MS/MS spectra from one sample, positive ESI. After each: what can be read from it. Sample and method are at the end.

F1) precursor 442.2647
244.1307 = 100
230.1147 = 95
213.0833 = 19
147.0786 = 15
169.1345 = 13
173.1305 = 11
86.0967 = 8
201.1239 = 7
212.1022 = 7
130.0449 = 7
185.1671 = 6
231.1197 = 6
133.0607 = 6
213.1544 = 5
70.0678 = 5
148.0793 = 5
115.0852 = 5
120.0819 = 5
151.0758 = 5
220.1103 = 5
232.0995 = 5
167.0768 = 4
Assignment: Ion C20H36N5O6+, likely [M+H]+ of C20H35N5O6; structure open. Confidence 0.95. Elutes at 1.7 min.
Candidates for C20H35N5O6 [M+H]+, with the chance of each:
- 0.09 CCC(C)C(N)C(=O)NC(C(=O)N1CCCC1C(=O)NC(CC(N)=O)C(=O)O)C(C)C (in silico)
- 0.06 CC(C)CC(N)C(=O)NC(C(=O)N1CCCC1C(=O)NC(CC(N)=O)C(=O)O)C(C)C (in silico)
- 0.85 not listed

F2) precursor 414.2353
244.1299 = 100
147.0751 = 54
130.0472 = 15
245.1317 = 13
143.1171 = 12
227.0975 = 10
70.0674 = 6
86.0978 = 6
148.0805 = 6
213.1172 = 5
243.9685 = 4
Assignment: Ion C18H32N5O6+, likely [M+H]+ of C18H31N5O6; structure open. Class: Polypeptides. Confidence 0.95. Elutes at 1.8 min.
Candidates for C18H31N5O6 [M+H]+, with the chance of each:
- 0.11 CCC(C)C(NC(=O)CN)C(=O)N1CCCC1C(=O)NC(CCC(N)=O)C(=O)O (in silico)
- 0.10 CC(C)CC(NC(=O)CN)C(=O)N1CCCC1C(=O)NC(CCC(N)=O)C(=O)O (in silico)
- 0.79 not listed

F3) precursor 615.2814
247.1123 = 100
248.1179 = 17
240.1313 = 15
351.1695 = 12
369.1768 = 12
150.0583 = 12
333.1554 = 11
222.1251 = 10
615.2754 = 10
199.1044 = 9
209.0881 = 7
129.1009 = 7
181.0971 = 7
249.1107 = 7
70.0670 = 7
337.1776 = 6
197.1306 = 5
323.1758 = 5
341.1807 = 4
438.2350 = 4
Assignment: Assigned ions: 240.1313 C6H18N5O5+, 199.1044 C4H15N4O5+, 150.0583 C5H12NO2S+. Ion C26H43N6O9S+, likely [M+H]+ of C26H42N6O9S; structure open. Class: Polypeptides. Confidence 0.92. Elutes at 1.9 min.
Candidates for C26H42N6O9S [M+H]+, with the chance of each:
- 0.20 CSCCC(NC(=O)C1CCCN1C(=O)C(CCC(=O)O)NC(=O)C(CCCCN)NC(=O)C1CCC(=O)N1)C(=O)O (in silico)
- 0.80 not listed

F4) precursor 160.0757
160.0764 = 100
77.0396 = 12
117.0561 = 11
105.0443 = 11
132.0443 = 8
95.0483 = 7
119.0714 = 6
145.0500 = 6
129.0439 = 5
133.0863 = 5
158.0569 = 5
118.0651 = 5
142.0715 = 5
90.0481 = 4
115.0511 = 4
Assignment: Peaks explained: 132.0443 C8H6NO+, 77.0396 C6H5+. Ion C10H10NO+, likely [M+H]+ of C10H9NO; structure open. Confidence 0.93. Elutes at 2.0 min.
Candidates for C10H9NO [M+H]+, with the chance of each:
- 0.33 Hydroxymethylquinoline, Cc1cc(O)c2ccccc2n1
- 0.67 not listed

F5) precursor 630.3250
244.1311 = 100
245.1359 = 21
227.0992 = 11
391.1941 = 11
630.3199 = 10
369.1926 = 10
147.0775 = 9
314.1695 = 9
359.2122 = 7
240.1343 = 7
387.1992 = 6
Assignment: Ion C30H44N7O8+, likely [M+H]+ of C30H43N7O8; structure open. Class: Polypeptides. Confidence 0.92. Elutes at 2.2 min.
Candidates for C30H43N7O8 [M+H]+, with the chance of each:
- 0.23 NCCCCC(NC(=O)C1CCC(=O)N1)C(=O)NC(Cc1ccccc1)C(=O)N1CCCC1C(=O)NC(CCC(N)=O)C(=O)O (in silico)
- 0.77 not listed

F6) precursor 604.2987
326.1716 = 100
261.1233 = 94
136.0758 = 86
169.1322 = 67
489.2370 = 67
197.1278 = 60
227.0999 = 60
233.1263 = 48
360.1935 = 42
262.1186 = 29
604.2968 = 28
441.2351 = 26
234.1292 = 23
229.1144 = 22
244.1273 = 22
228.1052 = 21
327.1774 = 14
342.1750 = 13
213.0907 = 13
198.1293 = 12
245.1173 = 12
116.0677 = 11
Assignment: Ion C29H42N5O9+, likely [M+H]+ of C29H41N5O9; structure open. Class: Polypeptides. Confidence 0.91. Elutes at 2.3 min.
Candidates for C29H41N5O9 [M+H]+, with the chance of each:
- 0.46 beta-casochemotide-1, CC(C)C(NC(=O)C1CCCN1C(=O)C(N)Cc1ccc(O)cc1)C(=O)NC(CCC(=O)O)C(=O)N1CCCC1C(=O)O
- 0.54 not listed

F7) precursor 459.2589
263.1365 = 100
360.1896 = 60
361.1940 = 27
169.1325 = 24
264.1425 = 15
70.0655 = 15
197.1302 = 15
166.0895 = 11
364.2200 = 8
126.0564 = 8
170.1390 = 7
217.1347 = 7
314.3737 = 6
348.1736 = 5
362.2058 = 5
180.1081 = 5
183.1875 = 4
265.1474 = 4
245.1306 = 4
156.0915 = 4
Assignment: Ion C24H35N4O5+, likely [M+H]+ of C24H34N4O5; structure open. Class: Polypeptides. Confidence 0.95. Elutes at 2.6 min.
Candidates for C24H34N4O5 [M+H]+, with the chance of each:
- 0.23 CC(C)C(N)C(=O)N1CCCC1C(=O)N1CCCC1C(=O)NC(Cc1ccccc1)C(=O)O (in silico)
- 0.77 not listed

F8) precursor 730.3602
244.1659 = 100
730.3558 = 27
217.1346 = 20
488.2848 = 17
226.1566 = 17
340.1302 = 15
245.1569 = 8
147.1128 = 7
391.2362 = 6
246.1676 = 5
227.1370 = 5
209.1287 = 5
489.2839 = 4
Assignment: Ion C35H52N7O8S+, likely [M+H]+ of C35H51N7O8S; structure open. Class: Polypeptides. Confidence 0.95. Elutes at 2.6 min.
Candidates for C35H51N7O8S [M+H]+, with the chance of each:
- 0.22 CSCCC(NC(=O)C1CCC(=O)N1)C(=O)N1CCCC1C(=O)NC(Cc1ccccc1)C(=O)N1CCCC1C(=O)NC(CCCCN)C(=O)O (in silico)
- 0.78 not listed

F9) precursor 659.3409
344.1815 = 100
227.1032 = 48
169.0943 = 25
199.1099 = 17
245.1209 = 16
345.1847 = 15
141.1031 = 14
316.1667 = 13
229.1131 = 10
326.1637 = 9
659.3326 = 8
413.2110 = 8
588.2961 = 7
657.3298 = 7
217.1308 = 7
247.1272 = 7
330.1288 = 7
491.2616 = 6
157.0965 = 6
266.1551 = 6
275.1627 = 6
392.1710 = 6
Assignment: Ion C32H47N6O9+, likely [M+H]+ of C32H46N6O9; structure open. Class: Carboxylic acids and derivatives. Confidence 0.92. Elutes at 2.6 min.
Candidates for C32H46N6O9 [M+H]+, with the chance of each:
- 0.22 CC(N)C(=O)N1CCCC1C(=O)NC(Cc1ccccc1)C(=O)N1CCCC1C(=O)NC(CCC(=O)O)C(=O)NC(C(=O)O)C(C)C (in silico)
- 0.78 not listed

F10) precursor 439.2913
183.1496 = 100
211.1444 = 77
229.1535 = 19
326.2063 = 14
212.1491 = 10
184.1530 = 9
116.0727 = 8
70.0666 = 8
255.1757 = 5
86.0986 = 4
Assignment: Fragment formulas: 229.1535 C11H21N2O3+, 211.1444 C11H19N2O2+, 183.1496 C10H19N2O+. Ion C22H39N4O5+, likely [M+H]+ of C22H38N4O5; structure open. Class: Polypeptides. Confidence 0.95. Elutes at 2.6 min.
Candidates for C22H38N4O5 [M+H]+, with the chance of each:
- 0.07 CC(C)CC(N)C(=O)N1CCCC1C(=O)NC(CC(C)C)C(=O)N1CCCC1C(=O)O (in silico)
- 0.04 CCC(C)C(N)C(=O)N1CCCC1C(=O)NC(CC(C)C)C(=O)N1CCCC1C(=O)O (in silico)
- 0.03 CCC(C)C(NC(=O)C1CCCN1C(=O)C(N)CC(C)C)C(=O)N1CCCC1C(=O)O (in silico)
- 0.86 not listed

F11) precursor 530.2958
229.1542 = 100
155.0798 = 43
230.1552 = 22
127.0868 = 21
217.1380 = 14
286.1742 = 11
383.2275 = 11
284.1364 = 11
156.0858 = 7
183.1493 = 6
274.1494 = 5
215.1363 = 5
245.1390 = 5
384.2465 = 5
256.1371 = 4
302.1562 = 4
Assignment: Fragments: 302.1562 C14H24NO6+, 274.1494 C10H20N5O4+, 229.1542 C11H21N2O3+, 183.1493 C10H19N2O+, 127.0868 C6H11N2O+. Ion C27H40N5O6+, likely [M+H]+ of C27H39N5O6; structure open. Class: Polypeptides. Confidence 0.93. Elutes at 2.7 min.
Candidates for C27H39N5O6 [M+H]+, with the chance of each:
- 0.49 CCC(C)C(NC(=O)C1CCCN1C(=O)C(Cc1ccccc1)NC(=O)C1CCCN1C(=O)CN)C(=O)O
- 0.21 CC(C)CC(NC(=O)C1CCCN1C(=O)C(Cc1ccccc1)NC(=O)C1CCCN1C(=O)CN)C(=O)O
- 0.30 not listed

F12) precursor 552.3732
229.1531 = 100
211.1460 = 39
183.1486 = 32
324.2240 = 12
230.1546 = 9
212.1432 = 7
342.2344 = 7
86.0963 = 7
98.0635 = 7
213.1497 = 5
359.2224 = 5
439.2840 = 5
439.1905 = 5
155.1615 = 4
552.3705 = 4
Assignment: Ion C28H50N5O6+, likely [M+H]+ of C28H49N5O6; structure open. Confidence 0.94. Elutes at 3.0 min.
Candidates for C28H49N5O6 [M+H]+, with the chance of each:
- 0.33 CC(C)CC(N)C(=O)N1CCCC1C(=O)NC(CC(C)C)C(=O)N1CCCC1C(=O)NC(CC(C)C)C(=O)O
- 0.10 CCC(C)C(N)C(=O)N1CCCC1C(=O)NC(C(=O)N1CCCC1C(=O)NC(C(=O)O)C(C)CC)C(C)CC (in silico)
- 0.57 not listed

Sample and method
Source: Pseudomonas aeruginosa
Mass spectrometer: microTOF LC
Study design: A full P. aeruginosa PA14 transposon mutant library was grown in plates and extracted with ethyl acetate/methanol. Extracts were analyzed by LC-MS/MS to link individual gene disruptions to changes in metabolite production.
Extract: ethyl acetate/methanol
Genotype: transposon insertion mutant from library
Strain: PA14
Data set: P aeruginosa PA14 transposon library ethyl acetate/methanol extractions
